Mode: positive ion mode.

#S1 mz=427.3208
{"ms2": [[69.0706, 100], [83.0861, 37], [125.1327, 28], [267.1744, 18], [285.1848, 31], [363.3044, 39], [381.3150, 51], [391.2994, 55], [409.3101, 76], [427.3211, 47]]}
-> The ion is C28H43O3+. Class: Steroids and steroid derivatives. tR 3416 s.
Assigned peaks: 427.3211 C28H43O3+ precursor; 409.3101 C28H41O2+ (loss of H2O); 391.2994 C28H39O+ (loss of 2 H2O); 381.3150 C27H41O+ (loss of CH2O2); 363.3044 C27H39+ (loss of CH2O2 + H2O); 285.1848 C19H25O2+; 267.1744 C19H23O+; 125.1327 C9H17+; 83.0861 C6H11+; 69.0706 C5H9+

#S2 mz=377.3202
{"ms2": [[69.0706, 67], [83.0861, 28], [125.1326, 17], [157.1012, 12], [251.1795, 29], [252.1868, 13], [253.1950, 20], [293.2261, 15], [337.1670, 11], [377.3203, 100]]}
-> The ion is C28H41+. Class: Steroids and steroid derivatives. tR 3418 s.
Assigned peaks: 377.3203 C28H41+ precursor; 293.2261 C22H29+ (loss of C6H12); 253.1950 C19H25+; 252.1868 C19H24+•; 251.1795 C19H23+; 157.1012 C12H13+; 125.1326 C9H17+; 83.0861 C6H11+; 69.0706 C5H9+

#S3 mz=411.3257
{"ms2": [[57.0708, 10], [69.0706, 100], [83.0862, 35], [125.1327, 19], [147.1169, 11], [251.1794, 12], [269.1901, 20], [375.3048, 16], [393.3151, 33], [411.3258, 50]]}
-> The ion is C28H43O2+. tR 3422 s.
Assigned peaks: 411.3258 C28H43O2+ precursor; 393.3151 C28H41O+ (loss of H2O); 375.3048 C28H39+ (loss of 2 H2O); 269.1901 C19H25O+; 251.1794 C19H23+; 147.1169 C11H15+; 125.1327 C9H17+; 83.0862 C6H11+; 69.0706 C5H9+; 57.0708 C4H9+

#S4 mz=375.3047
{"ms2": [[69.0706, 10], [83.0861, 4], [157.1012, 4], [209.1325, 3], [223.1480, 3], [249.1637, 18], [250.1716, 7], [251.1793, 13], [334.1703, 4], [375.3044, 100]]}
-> The ion is C28H39+. tR 3422 s.
Assigned peaks: 375.3044 C28H39+ precursor; 251.1793 C19H23+; 250.1716 C19H22+•; 249.1637 C19H21+; 223.1480 C17H19+; 209.1325 C16H17+; 157.1012 C12H13+; 83.0861 C6H11+; 69.0706 C5H9+

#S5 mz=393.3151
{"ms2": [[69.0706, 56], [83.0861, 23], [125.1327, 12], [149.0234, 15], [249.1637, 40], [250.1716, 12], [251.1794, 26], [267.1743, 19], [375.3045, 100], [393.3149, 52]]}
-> The ion is C28H41O+. tR 3428 s.
Assigned peaks: 393.3149 C28H41O+ precursor; 375.3045 C28H39+ (loss of H2O); 267.1743 C19H23O+; 251.1794 C19H23+; 250.1716 C19H22+•; 249.1637 C19H21+; 125.1327 C9H17+; 83.0861 C6H11+; 69.0706 C5H9+

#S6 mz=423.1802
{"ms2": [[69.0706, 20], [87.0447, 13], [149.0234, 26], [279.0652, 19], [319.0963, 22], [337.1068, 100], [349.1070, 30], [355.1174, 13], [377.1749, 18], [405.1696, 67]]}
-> The ion is C25H27O6+. tR 3429 s.
Assigned peaks: 405.1696 C25H25O5+ (loss of H2O); 377.1749 C24H25O4+ (loss of CH2O2); 355.1174 C20H19O6+ (loss of C5H8); 349.1070 C21H17O5+ (loss of C4H10O); 337.1068 C20H17O5+ (loss of C5H10O); 319.0963 C20H15O4+; 279.0652 C17H11O4+; 149.0234 C8H5O3+; 87.0447 C4H7O2+; 69.0706 C5H9+

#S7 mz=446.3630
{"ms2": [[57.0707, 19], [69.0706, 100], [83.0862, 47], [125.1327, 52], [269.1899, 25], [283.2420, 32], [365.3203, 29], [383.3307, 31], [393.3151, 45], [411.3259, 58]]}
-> Ion C28H48NO3+, likely [M+NH4]+ of C28H44O3; structure open. tR 3430 s.
Candidates for C28H44O3 [M+NH4]+, with the chance of each: Ergosterol peroxide, CC(C)C(C)C=CC(C)C1CCC2C1(C)CCC1C23C=CC2(CC(O)CCC12C)OO3, p=30%; other, p=70%
Assigned peaks: 411.3259 C28H43O2+ (loss of H2O + NH3); 393.3151 C28H41O+ (loss of 2 H2O + NH3); 383.3307 C27H43O+ (loss of CH5NO2); 365.3203 C27H41+ (loss of CH7NO3); 283.2420 C21H31+; 125.1327 C9H17+; 83.0862 C6H11+; 69.0706 C5H9+; 57.0707 C4H9+

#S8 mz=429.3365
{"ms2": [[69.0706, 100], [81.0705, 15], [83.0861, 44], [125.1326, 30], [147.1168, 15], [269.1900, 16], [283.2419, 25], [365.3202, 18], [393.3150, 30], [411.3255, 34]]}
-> The ion is C28H45O3+. tR 3430 s.
Candidates for C28H44O3 [M+H]+, with the chance of each: Ergosterol peroxide, CC(C)C(C)C=CC(C)C1CCC2C1(C)CCC1C23C=CC2(CC(O)CCC12C)OO3, p=6%; 3beta,5alpha-dihydroxyergosta-7,22-dien-6-one, CC(C)C(C)C=CC(C)C1CCC2C3=CC(=O)C4(O)CC(O)CCC4(C)C3CCC21C, p=5%; other, p=89%
Assigned peaks: 411.3255 C28H43O2+ (loss of H2O); 393.3150 C28H41O+ (loss of 2 H2O); 365.3202 C27H41+ (loss of CH2O2 + H2O); 283.2419 C21H31+; 269.1900 C19H25O+; 147.1168 C11H15+; 125.1326 C9H17+; 83.0861 C6H11+; 81.0705 C6H9+; 69.0706 C5H9+

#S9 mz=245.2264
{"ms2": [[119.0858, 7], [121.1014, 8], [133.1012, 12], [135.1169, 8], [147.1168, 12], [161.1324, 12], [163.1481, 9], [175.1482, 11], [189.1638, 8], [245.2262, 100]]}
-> The ion is C18H29+. tR 3431 s.
Assigned peaks: 245.2262 C18H29+ precursor; 189.1638 C14H21+ (loss of C4H8); 175.1482 C13H19+ (loss of C5H10); 163.1481 C12H19+ (loss of C6H10); 161.1324 C12H17+ (loss of C6H12); 147.1168 C11H15+ (loss of C7H14); 135.1169 C10H15+; 133.1012 C10H13+; 121.1014 C9H13+; 119.0858 C9H11+

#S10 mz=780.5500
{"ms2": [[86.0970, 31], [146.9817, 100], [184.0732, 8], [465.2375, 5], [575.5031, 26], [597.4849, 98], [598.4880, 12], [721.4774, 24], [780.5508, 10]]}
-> Ion C42H80NNaO8P+, likely [M+Na]+ of C42H80NO8P; structure open. Class: Glycerophospholipids. tR 3432 s.
Assigned peaks: 780.5508 C42H80NNaO8P+ precursor; 721.4774 C39H71NaO8P+ (loss of C3H9N); 465.2375 C23H39NaO6P+; 146.9817 C2H5NaO4P+; 86.0970 C5H12N+

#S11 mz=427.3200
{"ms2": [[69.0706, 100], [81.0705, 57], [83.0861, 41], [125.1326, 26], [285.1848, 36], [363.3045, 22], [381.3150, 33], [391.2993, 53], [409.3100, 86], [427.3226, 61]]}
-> The ion is C28H43O3+. Class: Steroids and steroid derivatives. tR 3432 s.
Assigned peaks: 427.3226 C28H43O3+ precursor; 409.3100 C28H41O2+ (loss of H2O); 391.2993 C28H39O+ (loss of 2 H2O); 381.3150 C27H41O+ (loss of CH2O2); 363.3045 C27H39+ (loss of CH2O2 + H2O); 285.1848 C19H25O2+; 125.1326 C9H17+; 83.0861 C6H11+; 81.0705 C6H9+; 69.0706 C5H9+

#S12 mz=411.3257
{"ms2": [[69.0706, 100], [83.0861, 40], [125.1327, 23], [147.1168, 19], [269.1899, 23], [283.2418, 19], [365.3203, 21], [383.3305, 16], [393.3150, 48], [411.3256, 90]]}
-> The ion is C28H43O2+. Class: Steroids and steroid derivatives. tR 3438 s.
Assigned peaks: 411.3256 C28H43O2+ precursor; 393.3150 C28H41O+ (loss of H2O); 383.3305 C27H43O+ (loss of CO); 365.3203 C27H41+ (loss of CH2O2); 283.2418 C21H31+; 269.1899 C19H25O+; 147.1168 C11H15+; 125.1327 C9H17+; 83.0861 C6H11+; 69.0706 C5H9+

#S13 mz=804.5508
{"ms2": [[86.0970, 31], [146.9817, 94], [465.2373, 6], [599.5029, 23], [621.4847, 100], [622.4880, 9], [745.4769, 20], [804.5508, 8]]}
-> Ion C44H80NNaO8P+, likely [M+Na]+ of C44H80NO8P; structure open. Class: Glycerophospholipids. tR 3443 s.
Assigned peaks: 804.5508 C44H80NNaO8P+ precursor; 745.4769 C41H71NaO8P+ (loss of C3H9N); 146.9817 C2H5NaO4P+; 86.0970 C5H12N+

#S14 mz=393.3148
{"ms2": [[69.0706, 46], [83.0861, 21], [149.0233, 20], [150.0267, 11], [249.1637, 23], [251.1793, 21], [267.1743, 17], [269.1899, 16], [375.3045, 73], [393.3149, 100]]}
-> The ion is C28H41O+. tR 3444 s.
Assigned peaks: 393.3149 C28H41O+ precursor; 375.3045 C28H39+ (loss of H2O); 269.1899 C19H25O+; 267.1743 C19H23O+; 251.1793 C19H23+; 249.1637 C19H21+; 83.0861 C6H11+; 69.0706 C5H9+

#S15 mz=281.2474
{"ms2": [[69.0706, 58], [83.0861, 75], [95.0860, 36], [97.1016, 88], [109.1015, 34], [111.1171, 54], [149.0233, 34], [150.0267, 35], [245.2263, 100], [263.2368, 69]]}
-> Ion C18H33O2+, likely [M+H]+ of C18H32O2; structure open. Class: Fatty Acyls. tR 3445 s.
Assigned peaks: 263.2368 C18H31O+ (loss of H2O); 245.2263 C18H29+ (loss of 2 H2O); 111.1171 C8H15+; 109.1015 C8H13+; 97.1016 C7H13+; 95.0860 C7H11+; 83.0861 C6H11+; 69.0706 C5H9+

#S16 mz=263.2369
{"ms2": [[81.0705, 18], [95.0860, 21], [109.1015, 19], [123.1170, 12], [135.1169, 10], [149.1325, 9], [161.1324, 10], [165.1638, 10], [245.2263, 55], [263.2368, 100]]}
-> The ion is C18H31O+. Class: Fatty Acyls. tR 3446 s.
Assigned peaks: 263.2368 C18H31O+ precursor; 245.2263 C18H29+ (loss of H2O); 165.1638 C12H21+ (loss of C6H10O); 161.1324 C12H17+; 149.1325 C11H17+; 135.1169 C10H15+; 123.1170 C9H15+; 109.1015 C8H13+; 95.0860 C7H11+; 81.0705 C6H9+

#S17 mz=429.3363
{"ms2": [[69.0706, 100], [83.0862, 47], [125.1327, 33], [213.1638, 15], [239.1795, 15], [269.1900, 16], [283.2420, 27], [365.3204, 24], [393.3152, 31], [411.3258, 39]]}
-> The ion is C28H45O3+. tR 3447 s.
Assigned peaks: 411.3258 C28H43O2+ (loss of H2O); 393.3152 C28H41O+ (loss of 2 H2O); 365.3204 C27H41+ (loss of CH2O2 + H2O); 283.2420 C21H31+; 269.1900 C19H25O+; 239.1795 C18H23+; 213.1638 C16H21+; 125.1327 C9H17+; 83.0862 C6H11+; 69.0706 C5H9+

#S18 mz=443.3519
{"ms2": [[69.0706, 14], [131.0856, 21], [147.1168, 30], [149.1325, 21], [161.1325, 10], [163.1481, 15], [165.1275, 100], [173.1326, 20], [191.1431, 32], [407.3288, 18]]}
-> The ion is C29H47O3+. tR 3447 s.
Assigned peaks: 191.1431 C13H19O+; 173.1326 C13H17+; 165.1275 C11H17O+; 163.1481 C12H19+; 161.1325 C12H17+; 149.1325 C11H17+; 147.1168 C11H15+; 131.0856 C10H11+; 69.0706 C5H9+

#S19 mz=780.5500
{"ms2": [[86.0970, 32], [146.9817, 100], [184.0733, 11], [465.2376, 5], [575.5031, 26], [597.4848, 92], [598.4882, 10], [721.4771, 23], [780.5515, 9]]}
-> Ion C42H80NNaO8P+, likely [M+Na]+ of C42H80NO8P; structure open. tR 3448 s.
Assigned peaks: 780.5515 C42H80NNaO8P+ precursor; 721.4771 C39H71NaO8P+ (loss of C3H9N); 465.2376 C23H39NaO6P+; 146.9817 C2H5NaO4P+; 86.0970 C5H12N+

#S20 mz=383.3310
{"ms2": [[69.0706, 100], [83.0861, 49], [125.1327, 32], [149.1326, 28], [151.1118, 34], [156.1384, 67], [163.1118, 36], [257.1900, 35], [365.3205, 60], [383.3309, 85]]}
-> The ion is C27H43O+. tR 3449 s.
Assigned peaks: 383.3309 C27H43O+ precursor; 365.3205 C27H41+ (loss of H2O); 257.1900 C18H25O+; 163.1118 C11H15O+; 151.1118 C10H15O+; 149.1326 C11H17+; 125.1327 C9H17+; 83.0861 C6H11+; 69.0706 C5H9+

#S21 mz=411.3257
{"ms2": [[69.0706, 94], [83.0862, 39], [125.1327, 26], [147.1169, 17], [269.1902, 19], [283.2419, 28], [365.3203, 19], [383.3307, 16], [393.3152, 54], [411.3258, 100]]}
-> The ion is C28H43O2+. tR 3456 s.
Assigned peaks: 411.3258 C28H43O2+ precursor; 393.3152 C28H41O+ (loss of H2O); 383.3307 C27H43O+ (loss of CO); 365.3203 C27H41+ (loss of CH2O2); 283.2419 C21H31+; 269.1902 C19H25O+; 147.1169 C11H15+; 125.1327 C9H17+; 83.0862 C6H11+; 69.0706 C5H9+

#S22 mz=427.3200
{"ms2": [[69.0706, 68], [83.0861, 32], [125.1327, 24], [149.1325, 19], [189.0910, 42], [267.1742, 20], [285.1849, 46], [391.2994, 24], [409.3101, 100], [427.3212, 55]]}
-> The ion is C28H43O3+. Class: Steroids and steroid derivatives. tR 3458 s.
Assigned peaks: 427.3212 C28H43O3+ precursor; 409.3101 C28H41O2+ (loss of H2O); 391.2994 C28H39O+ (loss of 2 H2O); 285.1849 C19H25O2+; 267.1742 C19H23O+; 189.0910 C12H13O2+; 149.1325 C11H17+; 125.1327 C9H17+; 83.0861 C6H11+; 69.0706 C5H9+

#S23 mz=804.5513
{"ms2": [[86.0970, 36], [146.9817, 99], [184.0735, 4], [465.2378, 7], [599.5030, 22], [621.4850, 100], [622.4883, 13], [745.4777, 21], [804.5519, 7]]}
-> Ion C44H80NNaO8P+, likely [M+Na]+ of C44H80NO8P; structure open. Class: Glycerophospholipids. tR 3460 s.
Assigned peaks: 804.5519 C44H80NNaO8P+ precursor; 745.4777 C41H71NaO8P+ (loss of C3H9N); 465.2378 C23H39NaO6P+; 146.9817 C2H5NaO4P+; 86.0970 C5H12N+

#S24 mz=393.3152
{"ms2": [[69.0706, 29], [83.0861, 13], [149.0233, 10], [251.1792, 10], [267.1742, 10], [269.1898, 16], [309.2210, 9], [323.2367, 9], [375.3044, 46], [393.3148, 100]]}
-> The ion is C28H41O+. tR 3461 s.
Assigned peaks: 393.3148 C28H41O+ precursor; 375.3044 C28H39+ (loss of H2O); 323.2367 C23H31O+ (loss of C5H10); 309.2210 C22H29O+ (loss of C6H12); 269.1898 C19H25O+; 267.1742 C19H23O+; 251.1792 C19H23+; 83.0861 C6H11+; 69.0706 C5H9+

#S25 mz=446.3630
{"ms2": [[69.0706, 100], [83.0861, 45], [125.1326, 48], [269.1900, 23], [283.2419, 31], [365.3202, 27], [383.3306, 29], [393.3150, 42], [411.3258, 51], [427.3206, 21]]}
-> Ion C28H48NO3+, likely [M+NH4]+ of C28H44O3; structure open. tR 3461 s.
Candidates for C28H44O3 [M+NH4]+, with the chance of each: Ergosterol peroxide, CC(C)C(C)C=CC(C)C1CCC2C1(C)CCC1C23C=CC2(CC(O)CCC12C)OO3, p=30%; other, p=70%
Assigned peaks: 411.3258 C28H43O2+ (loss of H2O + NH3); 393.3150 C28H41O+ (loss of 2 H2O + NH3); 383.3306 C27H43O+ (loss of CH5NO2); 365.3202 C27H41+ (loss of CH7NO3); 283.2419 C21H31+; 125.1326 C9H17+; 83.0861 C6H11+; 69.0706 C5H9+

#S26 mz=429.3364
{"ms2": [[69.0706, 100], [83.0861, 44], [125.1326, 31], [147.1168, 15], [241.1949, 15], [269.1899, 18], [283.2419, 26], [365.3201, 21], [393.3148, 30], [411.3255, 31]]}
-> The ion is C28H45O3+. tR 3462 s.
Candidates for C28H44O3 [M+H]+, with the chance of each: Ergosterol peroxide, CC(C)C(C)C=CC(C)C1CCC2C1(C)CCC1C23C=CC2(CC(O)CCC12C)OO3, p=6%; 3beta,5alpha-dihydroxyergosta-7,22-dien-6-one, CC(C)C(C)C=CC(C)C1CCC2C3=CC(=O)C4(O)CC(O)CCC4(C)C3CCC21C, p=5%; other, p=89%
Assigned peaks: 411.3255 C28H43O2+ (loss of H2O); 393.3148 C28H41O+ (loss of 2 H2O); 365.3201 C27H41+ (loss of CH2O2 + H2O); 283.2419 C21H31+; 269.1899 C19H25O+; 241.1949 C18H25+; 147.1168 C11H15+; 125.1326 C9H17+; 83.0861 C6H11+; 69.0706 C5H9+

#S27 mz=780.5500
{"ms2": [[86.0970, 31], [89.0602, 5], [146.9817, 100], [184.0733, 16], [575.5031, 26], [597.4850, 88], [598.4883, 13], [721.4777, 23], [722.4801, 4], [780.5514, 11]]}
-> Ion C42H80NNaO8P+, likely [M+Na]+ of C42H80NO8P; structure open. tR 3464 s.
Assigned peaks: 780.5514 C42H80NNaO8P+ precursor; 721.4777 C39H71NaO8P+ (loss of C3H9N); 146.9817 C2H5NaO4P+; 86.0970 C5H12N+

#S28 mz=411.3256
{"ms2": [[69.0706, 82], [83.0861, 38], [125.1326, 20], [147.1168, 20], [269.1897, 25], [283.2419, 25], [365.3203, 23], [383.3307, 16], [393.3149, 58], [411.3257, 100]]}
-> The ion is C28H43O2+. tR 3472 s.
Assigned peaks: 411.3257 C28H43O2+ precursor; 393.3149 C28H41O+ (loss of H2O); 383.3307 C27H43O+ (loss of CO); 365.3203 C27H41+ (loss of CH2O2); 283.2419 C21H31+; 269.1897 C19H25O+; 147.1168 C11H15+; 125.1326 C9H17+; 83.0861 C6H11+; 69.0706 C5H9+

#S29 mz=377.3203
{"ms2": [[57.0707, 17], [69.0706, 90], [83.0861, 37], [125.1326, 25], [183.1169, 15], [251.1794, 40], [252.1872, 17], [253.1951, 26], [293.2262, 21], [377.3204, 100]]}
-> The ion is C28H41+. Class: Steroids and steroid derivatives. tR 3474 s.
Assigned peaks: 377.3204 C28H41+ precursor; 293.2262 C22H29+ (loss of C6H12); 253.1951 C19H25+; 252.1872 C19H24+•; 251.1794 C19H23+; 183.1169 C14H15+; 125.1326 C9H17+; 83.0861 C6H11+; 69.0706 C5H9+; 57.0707 C4H9+

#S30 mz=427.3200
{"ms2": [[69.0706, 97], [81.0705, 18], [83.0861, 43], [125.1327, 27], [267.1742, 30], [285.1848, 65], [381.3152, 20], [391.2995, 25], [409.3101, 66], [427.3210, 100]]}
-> The ion is C28H43O3+. tR 3475 s.
Assigned peaks: 427.3210 C28H43O3+ precursor; 409.3101 C28H41O2+ (loss of H2O); 391.2995 C28H39O+ (loss of 2 H2O); 381.3152 C27H41O+ (loss of CH2O2); 285.1848 C19H25O2+; 267.1742 C19H23O+; 125.1327 C9H17+; 83.0861 C6H11+; 81.0705 C6H9+; 69.0706 C5H9+

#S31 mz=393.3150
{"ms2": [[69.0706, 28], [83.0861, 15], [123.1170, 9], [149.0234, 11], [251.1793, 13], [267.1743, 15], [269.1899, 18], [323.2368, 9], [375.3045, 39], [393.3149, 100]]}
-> The ion is C28H41O+. tR 3477 s.
Assigned peaks: 393.3149 C28H41O+ precursor; 375.3045 C28H39+ (loss of H2O); 323.2368 C23H31O+ (loss of C5H10); 269.1899 C19H25O+; 267.1743 C19H23O+; 251.1793 C19H23+; 123.1170 C9H15+; 83.0861 C6H11+; 69.0706 C5H9+

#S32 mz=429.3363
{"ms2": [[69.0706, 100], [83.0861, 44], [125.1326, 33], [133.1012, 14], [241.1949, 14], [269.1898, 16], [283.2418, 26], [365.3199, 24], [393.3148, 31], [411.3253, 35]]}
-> The ion is C28H45O3+. tR 3478 s.
Assigned peaks: 411.3253 C28H43O2+ (loss of H2O); 393.3148 C28H41O+ (loss of 2 H2O); 365.3199 C27H41+ (loss of CH2O2 + H2O); 283.2418 C21H31+; 269.1898 C19H25O+; 241.1949 C18H25+; 133.1012 C10H13+; 125.1326 C9H17+; 83.0861 C6H11+; 69.0706 C5H9+

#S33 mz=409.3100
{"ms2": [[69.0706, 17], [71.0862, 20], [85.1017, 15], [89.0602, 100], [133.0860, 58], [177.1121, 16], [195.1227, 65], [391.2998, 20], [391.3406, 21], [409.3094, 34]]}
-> The ion is C28H41O2+. Another ion of the same compound would help confirm this. tR 3478 s.
Assigned peaks: 409.3094 C28H41O2+ precursor; 391.2998 C28H39O+ (loss of H2O); 85.1017 C6H13+; 71.0862 C5H11+; 69.0706 C5H9+

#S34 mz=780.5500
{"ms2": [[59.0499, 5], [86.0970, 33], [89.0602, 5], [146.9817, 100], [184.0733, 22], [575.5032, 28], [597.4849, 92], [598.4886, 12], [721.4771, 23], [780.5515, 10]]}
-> Ion C42H80NNaO8P+, likely [M+Na]+ of C42H80NO8P; structure open. tR 3481 s.
Assigned peaks: 780.5515 C42H80NNaO8P+ precursor; 721.4771 C39H71NaO8P+ (loss of C3H9N); 146.9817 C2H5NaO4P+; 86.0970 C5H12N+; 59.0499 C3H7O+

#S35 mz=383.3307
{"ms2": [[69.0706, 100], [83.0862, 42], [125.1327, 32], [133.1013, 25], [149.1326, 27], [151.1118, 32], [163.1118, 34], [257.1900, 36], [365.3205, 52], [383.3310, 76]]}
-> The ion is C27H43O+. tR 3483 s.
Assigned peaks: 383.3310 C27H43O+ precursor; 365.3205 C27H41+ (loss of H2O); 257.1900 C18H25O+; 163.1118 C11H15O+; 151.1118 C10H15O+; 149.1326 C11H17+; 133.1013 C10H13+; 125.1327 C9H17+; 83.0862 C6H11+; 69.0706 C5H9+

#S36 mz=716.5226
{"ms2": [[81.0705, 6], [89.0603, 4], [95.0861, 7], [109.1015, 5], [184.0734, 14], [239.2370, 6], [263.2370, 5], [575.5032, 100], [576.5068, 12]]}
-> The ion is C39H75NO8P+. Class: Glycerophospholipids. tR 3484 s.
Assigned peaks: 575.5032 C37H67O4+; 263.2370 C18H31O+; 239.2370 C16H31O+; 184.0734 C5H15NO4P+; 109.1015 C8H13+; 95.0861 C7H11+; 81.0705 C6H9+

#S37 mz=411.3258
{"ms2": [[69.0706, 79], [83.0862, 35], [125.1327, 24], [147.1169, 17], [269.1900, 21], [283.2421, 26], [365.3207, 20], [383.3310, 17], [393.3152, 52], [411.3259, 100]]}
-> The ion is C28H43O2+. tR 3489 s.
Assigned peaks: 411.3259 C28H43O2+ precursor; 393.3152 C28H41O+ (loss of H2O); 383.3310 C27H43O+ (loss of CO); 365.3207 C27H41+ (loss of CH2O2); 283.2421 C21H31+; 269.1900 C19H25O+; 147.1169 C11H15+; 125.1327 C9H17+; 83.0862 C6H11+; 69.0706 C5H9+

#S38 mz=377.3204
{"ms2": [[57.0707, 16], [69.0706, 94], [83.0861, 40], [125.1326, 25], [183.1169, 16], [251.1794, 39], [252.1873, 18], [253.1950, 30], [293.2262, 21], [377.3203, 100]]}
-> The ion is C28H41+. Class: Steroids and steroid derivatives. tR 3490 s.
Assigned peaks: 377.3203 C28H41+ precursor; 293.2262 C22H29+ (loss of C6H12); 253.1950 C19H25+; 252.1873 C19H24+•; 251.1794 C19H23+; 183.1169 C14H15+; 125.1326 C9H17+; 83.0861 C6H11+; 69.0706 C5H9+; 57.0707 C4H9+

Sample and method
Organism or sample type: Aspergillus nidulans
MS platform: Q Exactive
Study design: Aspergillus nidulans wild type is compared with a strain in which the histone deacetylase RpdA is knocked down, to see how HDAC loss changes the secondary metabolome. Three biological replicates of each strain were extracted with organic solvent.
Preparation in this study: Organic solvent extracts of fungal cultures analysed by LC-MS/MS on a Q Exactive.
Strain: FGSC A4
Extract: organic solvent extract
Genotype: wild type
Study: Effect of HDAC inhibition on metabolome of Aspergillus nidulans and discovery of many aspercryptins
